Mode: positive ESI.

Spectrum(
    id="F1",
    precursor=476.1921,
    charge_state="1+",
    data=[(177.0549,1000,"C10H9O3+"),(314.1391,741,"C18H20NO4+"),(145.0286,149,"C9H5O2+"),(121.0650,138,"C8H9O+"),(85.0286,59,"C4H5O2+")]
)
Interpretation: The ion is C24H30NO9+. Confidence 1.00. Retention 334 s.

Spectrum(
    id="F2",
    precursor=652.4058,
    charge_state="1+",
    data=[(273.2216,1000,"C19H29O+"),(412.3213,497,"C27H42NO2+"),(255.2110,459,"C19H27+"),(430.3325,440,"C27H44NO3+"),(161.1326,439,"C12H17+"),(70.0656,406,"C4H8N+"),(383.2948,310,"C26H39O2+"),(592.3848,308,"C33H54NO8+"),(652.4068,206,"C35H58NO10+ (precursor)"),(85.0286,167,"C4H5O2+")]
)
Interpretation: C35H58NO10+; most likely C35H57NO10 as [M+H]+. No structure assigned. Likely class: Steroids and steroid derivatives. Confidence 0.98. Retention 336 s.
Possible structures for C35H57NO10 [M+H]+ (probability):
  CC(=O)OC1CC(CO)CNC12OC1CC3C4CCC5CC(OC6OC(CO)C(O)C(O)C6O)CCC5(C)C4CCC3(C)C1C2C (in silico) 0.11
  something else 0.89

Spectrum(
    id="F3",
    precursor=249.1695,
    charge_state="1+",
    data=[(139.1119,1000,"C9H15O+"),(231.1594,809,"C12H23O4+"),(121.1013,500),(69.0703,466,"C5H9+"),(81.0701,309,"C6H9+"),(157.1226,249,"C9H17O2+"),(93.0700,245,"C7H9+"),(97.1013,194,"C7H13+"),(95.0856,162,"C7H11+"),(97.0649,148,"C6H9O+")]
)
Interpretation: C12H25O5+; most likely C12H24O5 as [M+H]+. No structure assigned. Likely class: Fatty Acyls. Confidence 0.99. Retention 337 s.

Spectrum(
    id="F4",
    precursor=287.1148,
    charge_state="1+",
    data=[(175.0868,1000,"C10H11N2O+"),(230.0928,777,"C12H12N3O2+"),(273.0986,228,"C13H13N4O3+"),(186.1025,171,"C11H12N3+"),(255.0887,150,"C13H11N4O2+"),(157.0762,87,"C10H9N2+"),(257.1029,73,"C13H13N4O2+"),(243.0882,39),(184.0870,37),(202.0977,34)]
)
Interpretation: C14H15N4O3+; most likely C14H14N4O3 as [M+H]+. No structure assigned. Confidence 0.96. Retention 344 s.
Possible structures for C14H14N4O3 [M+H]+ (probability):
  10-(methoxymethyl)-7,8-dimethylbenzo[g]pteridine-2,4-dione, COCn1c2nc(=O)[nH]c(=O)c-2nc2cc(C)c(C)cc21 0.32
  10-(2-hydroxyethyl)-7,8-dimethylbenzo[g]pteridine-2,4-dione, Cc1cc2nc3c(=O)[nH]c(=O)nc-3n(CCO)c2cc1C 0.08
  COCn1c(=O)nc(O)c2nc3cc(C)c(C)cc3nc21 (in silico) 0.04
  Cc1cc2c(cc1C)[n+]([O-])c1c(=O)n(C)c(=O)nc-1n2C 0.03
  something else 0.53

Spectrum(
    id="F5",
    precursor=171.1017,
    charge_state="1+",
    data=[(97.1013,1000,"C7H13+"),(55.0548,866,"C4H7+"),(83.0857,562,"C6H11+"),(125.0962,313,"C8H13O+"),(107.0856,216,"C8H11+"),(81.0701,178,"C6H9+"),(79.0545,166,"C6H7+"),(89.0711,157),(69.0703,149,"C5H9+"),(67.0547,142,"C5H7+")]
)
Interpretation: The ion is C9H15O3+. Confidence 1.00. Retention 347 s.

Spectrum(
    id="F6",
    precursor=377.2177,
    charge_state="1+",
    data=[(189.1123,1000,"C9H17O4+"),(171.1018,471,"C9H15O3+"),(125.0963,351,"C8H13O+"),(97.1013,213,"C7H13+"),(83.0857,59,"C6H11+"),(107.0857,53,"C8H11+"),(153.0911,36),(135.0802,31)]
)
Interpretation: The ion is C18H33O8+. Confidence 1.00. Retention 347 s.

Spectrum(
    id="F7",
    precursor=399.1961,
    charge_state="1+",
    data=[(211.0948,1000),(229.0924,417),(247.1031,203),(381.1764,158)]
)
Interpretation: Unassigned. Retention 348 s.

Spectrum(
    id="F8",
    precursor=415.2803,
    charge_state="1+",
    data=[(256.1910,1000,"C14H26NO3+"),(238.1803,333,"C14H24NO2+"),(415.2808,221,"C21H39N2O6+ (precursor)"),(119.0857,31)]
)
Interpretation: Level 4: C21H38N2O6 | [M+H]+. Retention 352 s.

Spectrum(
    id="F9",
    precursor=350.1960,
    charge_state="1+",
    data=[(304.1910,1000,"C18H26NO3+"),(286.1805,440,"C18H24NO2+"),(350.1965,364,"C19H28NO5+ (precursor)"),(268.1698,64,"C18H22NO+"),(120.0809,61,"C8H10N+")]
)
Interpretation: C19H28NO5+; most likely C19H27NO5 as [M+H]+. No structure assigned. Confidence 0.92. Retention 353 s.

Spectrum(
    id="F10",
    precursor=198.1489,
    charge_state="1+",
    data=[(139.1118,1000,"C9H15O+"),(121.1012,354),(69.0702,273,"C5H9+"),(157.1225,244,"C9H17O2+"),(81.0701,242,"C6H9+"),(97.1013,185,"C7H13+"),(93.0700,128,"C7H9+"),(95.0856,118,"C7H11+"),(97.0649,112,"C6H9O+"),(111.1169,109,"C8H15+")]
)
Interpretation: The ion is C11H20NO2+. Confidence 0.91. Retention 355 s.

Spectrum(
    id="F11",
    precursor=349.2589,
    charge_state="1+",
    data=[(139.1119,1000,"C9H15O+"),(157.1225,738,"C9H17O2+"),(121.1013,262),(81.0701,163,"C6H9+"),(69.0703,143,"C5H9+"),(93.0700,77,"C7H9+"),(97.1013,76,"C7H13+"),(97.0650,73,"C6H9O+"),(111.1170,72,"C8H15+"),(175.1331,63,"C9H19O3+")]
)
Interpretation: C18H37O6+ fits the precursor and fragments; [M+H]+ of C18H36O6. Structure not assigned. Retention 356 s.

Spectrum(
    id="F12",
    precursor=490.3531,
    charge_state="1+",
    data=[(430.3315,1000,"C27H44NO3+"),(490.3529,653,"C29H48NO5+ (precursor)"),(273.2220,400,"C19H29O+"),(255.2108,216,"C19H27+"),(412.3215,214,"C27H42NO2+"),(383.2938,202,"C26H39O2+"),(161.1327,178,"C12H17+"),(70.0658,112,"C4H8N+"),(121.0653,88,"C8H9O+"),(161.0971,78,"C11H13O+")]
)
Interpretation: The ion is C29H48NO5+. Likely class: Steroids and steroid derivatives. Confidence 0.99. Retention 358 s.

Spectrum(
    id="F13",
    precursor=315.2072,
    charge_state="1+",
    data=[(298.1804,1000,"C19H24NO2+"),(286.1804,310,"C18H24NO2+"),(144.0809,217,"C10H10N+"),(315.2070,164,"C19H27N2O2+ (precursor)"),(170.0965,47,"C12H12N+"),(280.1692,34)]
)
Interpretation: C19H27N2O2+; most likely C19H26N2O2 as [M+H]+. No structure assigned. Confidence 0.82. Retention 361 s.
Possible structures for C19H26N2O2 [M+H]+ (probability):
  O=C(O)CCCCCCCC1NCCc2c1[nH]c1ccccc21 (in silico) 0.17
  something else 0.83

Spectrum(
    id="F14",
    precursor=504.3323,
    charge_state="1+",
    data=[(273.2214,1000,"C19H29O+"),(444.3120,880,"C27H42NO4+"),(504.3310,323,"C29H46NO6+ (precursor)"),(161.1329,311,"C12H17+"),(255.2110,215,"C19H27+"),(100.0393,158,"C4H6NO2+"),(192.1014,129,"C11H14NO2+"),(114.0550,124,"C5H8NO2+"),(179.0704,98,"C10H11O3+"),(193.0862,83,"C11H13O3+")]
)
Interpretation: C29H46NO6+; most likely C29H45NO6 as [M+H]+. No structure assigned. Confidence 0.94. Retention 367 s.
Possible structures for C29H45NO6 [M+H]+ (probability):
  CC(=O)OC1CC(C(=O)O)CNC12OC1CC3C4CCC5CC(O)CCC5(C)C4CCC3(C)C1C2C (in silico) 0.11
  something else 0.89

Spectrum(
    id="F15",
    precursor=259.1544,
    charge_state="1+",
    data=[(241.1437,1000,"C13H21O4+"),(205.1225,962,"C13H17O2+"),(223.1331,527,"C13H19O3+"),(177.1276,473,"C12H17O+"),(121.0650,406,"C8H9O+"),(187.1119,382,"C13H15O+"),(159.1171,272,"C12H15+"),(81.0702,260,"C6H9+"),(195.1385,209,"C12H19O2+"),(169.1015,186,"C13H13+")]
)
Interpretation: C13H23O5+; most likely C13H22O5 as [M+H]+. No structure assigned. Confidence 0.98. Retention 371 s.
Possible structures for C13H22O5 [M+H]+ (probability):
  O=C(O)CCCCCCCCC(=O)CCC(=O)O (in silico) 0.12
  7-oxotridecanedioic acid, O=C(O)CCCCCC(=O)CCCCCC(=O)O 0.04
  something else 0.84

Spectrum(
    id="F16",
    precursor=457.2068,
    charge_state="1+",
    data=[(209.1539,1000,"C13H21O2+"),(151.1119,427,"C10H15O+"),(165.1276,295,"C11H17O+"),(85.0288,118,"C4H5O2+"),(127.0392,113,"C6H7O3+"),(137.0966,83,"C9H13O+"),(149.0962,65,"C10H13O+"),(193.1590,64,"C13H21O+"),(97.0283,60,"C5H5O2+"),(149.1325,58,"C11H17+")]
)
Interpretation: The ion is C22H33O10+. Confidence 0.99. Retention 375 s.

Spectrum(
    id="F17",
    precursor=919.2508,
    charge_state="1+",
    data=[(303.0503,1000,"C15H11O7+"),(177.0549,608,"C10H9O3+"),(167.0342,217,"C8H7O4+"),(97.0286,183,"C5H5O2+"),(291.0865,115,"C15H15O6+"),(145.0285,107,"C9H5O2+"),(245.0809,67,"C14H13O4+"),(85.0287,54,"C4H5O2+"),(149.0236,44,"C8H5O3+"),(227.0710,37)]
)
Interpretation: The ion is C42H47O23+. Confidence 1.00. Retention 376 s.

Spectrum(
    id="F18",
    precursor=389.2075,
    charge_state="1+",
    data=[(188.0708,1000,"C11H10NO2+"),(146.0602,368,"C9H8NO+"),(132.0810,314,"C9H10N+"),(389.2071,158,"C21H29N2O5+ (precursor)"),(343.2026,156,"C20H27N2O3+"),(371.1983,69),(212.1281,68,"C11H18NO3+"),(144.0809,63,"C10H10N+"),(194.1177,57),(325.1900,50)]
)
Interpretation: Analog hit: a known compound | CCC(C)C(NC(Cc1c[nH]c2ccccc12)C(=O)O)C(=O)O | [M+H]+ | delta +70.0419 | +C4H6O. Ion C21H29N2O5+, neutral C21H28N2O5. Retention 376 s.

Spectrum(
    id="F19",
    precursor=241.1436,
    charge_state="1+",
    data=[(241.1438,1000,"C13H21O4+ (precursor)"),(205.1226,955,"C13H17O2+"),(187.1120,646,"C13H15O+"),(121.0650,620,"C8H9O+"),(159.1171,444,"C12H15+"),(177.1277,398,"C12H17O+"),(223.1333,351,"C13H19O3+"),(169.1015,301,"C13H13+"),(81.0702,290,"C6H9+"),(145.1015,271,"C11H13+")]
)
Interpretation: The ion is C13H21O4+. Confidence 1.00. Retention 377 s.

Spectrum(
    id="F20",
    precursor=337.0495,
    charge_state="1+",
    data=[(149.0059,1000,"C8H5OS+"),(190.0324,674,"C10H8NOS+"),(234.0224,566,"C11H8NO3S+"),(218.0275,173,"C11H8NO2S+"),(337.0497,171,"C14H13N2O6S+ (precursor)"),(192.9959,137,"C9H5O3S+"),(121.0104,94,"C7H5S+"),(291.0438,74,"C13H11N2O4S+"),(189.0248,73),(262.0173,66,"C12H8NO4S+")]
)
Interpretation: C14H13N2O6S+; most likely C14H12N2O6S as [M+H]+. No structure assigned. Likely class: Carboxylic acids and derivatives. Confidence 0.99. Retention 378 s.

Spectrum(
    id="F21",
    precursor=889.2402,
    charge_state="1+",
    data=[(303.0504,1000,"C15H11O7+"),(147.0443,537,"C9H7O2+"),(97.0286,245,"C5H5O2+"),(261.0761,165,"C14H13O5+"),(167.0342,117,"C8H7O4+"),(215.0707,87,"C13H11O3+"),(159.0808,67,"C11H11O+"),(85.0287,60,"C4H5O2+"),(187.0759,39),(197.0600,38)]
)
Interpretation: The ion is C41H45O22+. Likely class: Flavonoids. Confidence 0.99. Retention 379 s.

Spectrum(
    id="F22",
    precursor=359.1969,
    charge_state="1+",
    data=[(177.0548,1000,"C10H9O3+"),(314.1390,675,"C18H20NO4+"),(342.1703,545,"C20H24NO4+"),(286.1807,182,"C18H24NO2+"),(180.0809,180,"C13H10N+"),(144.0809,163,"C10H10N+"),(121.0648,162,"C8H9O+"),(145.0285,134,"C9H5O2+"),(359.1982,131,"C20H27N2O4+ (precursor)"),(324.1591,82,"C20H22NO3+")]
)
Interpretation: The ion is C20H27N2O4+. Confidence 0.91. Retention 384 s.

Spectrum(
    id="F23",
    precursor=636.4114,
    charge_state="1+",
    data=[(255.2112,1000,"C19H27+"),(576.3900,465,"C33H54NO7+"),(161.1328,362,"C12H17+"),(149.0964,349,"C10H13O+"),(131.0857,255,"C10H11+"),(147.1171,206,"C11H15+"),(163.1117,205,"C11H15O+"),(435.2748,182,"C25H39O6+"),(145.1010,159,"C11H13+"),(84.0811,146,"C5H10N+")]
)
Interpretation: C35H58NO9+; most likely C35H57NO9 as [M+H]+. No structure assigned. Confidence 0.94. Retention 385 s.
Possible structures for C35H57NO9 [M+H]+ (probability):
  CC(=O)OC1CC(C)CNC12OC1CC3C4CCC5CC(OC6OC(CO)C(O)C(O)C6O)CCC5(C)C4CCC3(C)C1C2C (in silico) 0.18
  something else 0.82

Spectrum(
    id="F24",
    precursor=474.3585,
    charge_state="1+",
    data=[(414.3372,1000,"C27H44NO2+"),(273.2217,699,"C19H29O+"),(474.3589,364,"C29H48NO4+ (precursor)"),(385.3103,242,"C26H41O2+"),(255.2110,196,"C19H27+"),(149.0964,186,"C10H13O+"),(161.1326,175,"C12H17+"),(163.1121,96,"C11H15O+"),(131.0856,86,"C10H11+"),(84.0810,63,"C5H10N+")]
)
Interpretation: The ion is C29H48NO4+. Confidence 1.00. Retention 385 s.

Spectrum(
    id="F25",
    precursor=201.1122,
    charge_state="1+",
    data=[(137.0963,1000,"C9H13O+"),(95.0857,917,"C7H11+"),(109.1014,414,"C8H13+"),(119.0857,390,"C9H11+"),(93.0701,212,"C7H9+"),(165.0914,207,"C10H13O2+"),(128.9510,145),(155.1069,143,"C9H15O2+"),(129.9530,122),(91.0544,115,"C7H7+")]
)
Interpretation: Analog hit: Azelaic acid | O=C(O)CCCCCCCC(=O)O | [M+H]+ | delta +12.0000 | +C. So [M+H]+ of C10H16O4. Treat the relationship as a lead only. Retention 389 s.

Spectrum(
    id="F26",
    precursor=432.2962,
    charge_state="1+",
    data=[(146.0814,1000,"C6H12NO3+"),(128.0708,321,"C6H10NO2+"),(432.2960,218,"C22H42NO7+ (precursor)"),(318.1917,187,"C15H28NO6+"),(87.0443,98,"C4H7O2+"),(60.0449,71,"C2H6NO+"),(139.1120,65,"C9H15O+"),(173.1174,58,"C9H17O3+"),(155.1070,38)]
)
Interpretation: Ion formula probably C22H42NO7+. Confidence 0.76. Retention 390 s.

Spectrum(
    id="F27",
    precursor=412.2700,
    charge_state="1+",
    data=[(412.2701,1000,"C22H38NO6+ (precursor)"),(298.1654,553,"C15H24NO5+"),(394.2597,228,"C22H36NO5+"),(252.1599,146,"C14H22NO3+"),(170.0812,123,"C8H12NO3+"),(86.0966,122,"C5H12N+"),(350.2319,73,"C20H32NO4+"),(240.1593,59,"C13H22NO3+"),(234.1508,48),(183.7848,44)]
)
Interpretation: Ion formula probably C22H38NO6+. Confidence 0.75. Retention 391 s.

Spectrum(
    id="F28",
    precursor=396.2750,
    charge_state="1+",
    data=[(396.2750,1000,"C22H38NO5+ (precursor)"),(292.2273,151,"C18H30NO2+"),(310.2379,106,"C18H32NO3+"),(138.1279,33,"C9H16N+"),(87.0442,29,"C4H7O2+"),(368.2443,10,"C20H34NO5+"),(68.0499,7,"C4H6N+"),(182.1177,6),(264.2323,5)]
)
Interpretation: Ion formula probably C22H38NO5+. Confidence 0.77. Retention 391 s.

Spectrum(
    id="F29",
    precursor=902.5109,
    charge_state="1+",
    data=[(85.0287,1000,"C4H5O2+"),(97.0285,455,"C5H5O2+"),(255.2113,366,"C19H27+"),(127.0394,349,"C6H7O3+"),(161.1323,335,"C12H17+"),(145.0497,286,"C6H9O4+"),(70.0656,205,"C4H8N+"),(114.0918,160,"C6H12NO+"),(147.1167,141,"C11H15+"),(273.2216,131,"C19H29O+")]
)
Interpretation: C45H76NO17+; most likely C45H75NO17 as [M+H]+. No structure assigned. Confidence 0.98. Retention 391 s.
Possible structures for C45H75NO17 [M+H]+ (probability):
  CC1CCC2(NC1)OC1CC3C4CCC5CC(OC6OC(CO)C(OC7OC(CO)C(O)C(O)C7OC7OC(CO)C(O)C(O)C7O)C(O)C6O)CCC5(C)C4CCC3(C)C1C2C 0.21
  CC1CCC2(NC1)OC1CC3C4CCC5CC(OC6OC(CO)C(O)C(OC7OC(CO)C(O)C(O)C7O)C6OC6OC(CO)C(O)C(O)C6O)CCC5(C)C4CCC3(C)C1C2C (in silico) 0.05
  CC1CCC2(NC1)OC1CC3C4CCC5(C)CCC(OC6OC(CO)C(OC7OC(CO)C(O)C(O)C7OC7OC(CO)C(O)C(O)C7O)C(O)C6O)CC5C4CCC3(C)C1C2C 0.03
  something else 0.71

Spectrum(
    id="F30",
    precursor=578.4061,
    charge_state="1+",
    data=[(578.4049,1000,"C33H56NO7+ (precursor)"),(255.2103,366,"C19H27+"),(161.1330,283,"C12H17+"),(147.1171,196,"C11H15+"),(91.0391,147,"C3H7O3+"),(70.0656,143,"C4H8N+"),(560.3983,118),(114.0913,111,"C6H12NO+"),(126.1279,111,"C8H16N+"),(145.1019,97,"C11H13+")]
)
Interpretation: The ion is C33H56NO7+. Confidence 1.00. Retention 392 s.

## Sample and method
MS platform: Q Exactive
Run details: method: reverse phase C18, positive ESI, Q Exactive; extract: methanol-water 1:1; material: Tomato
Data set: Burger ingredients common human diet
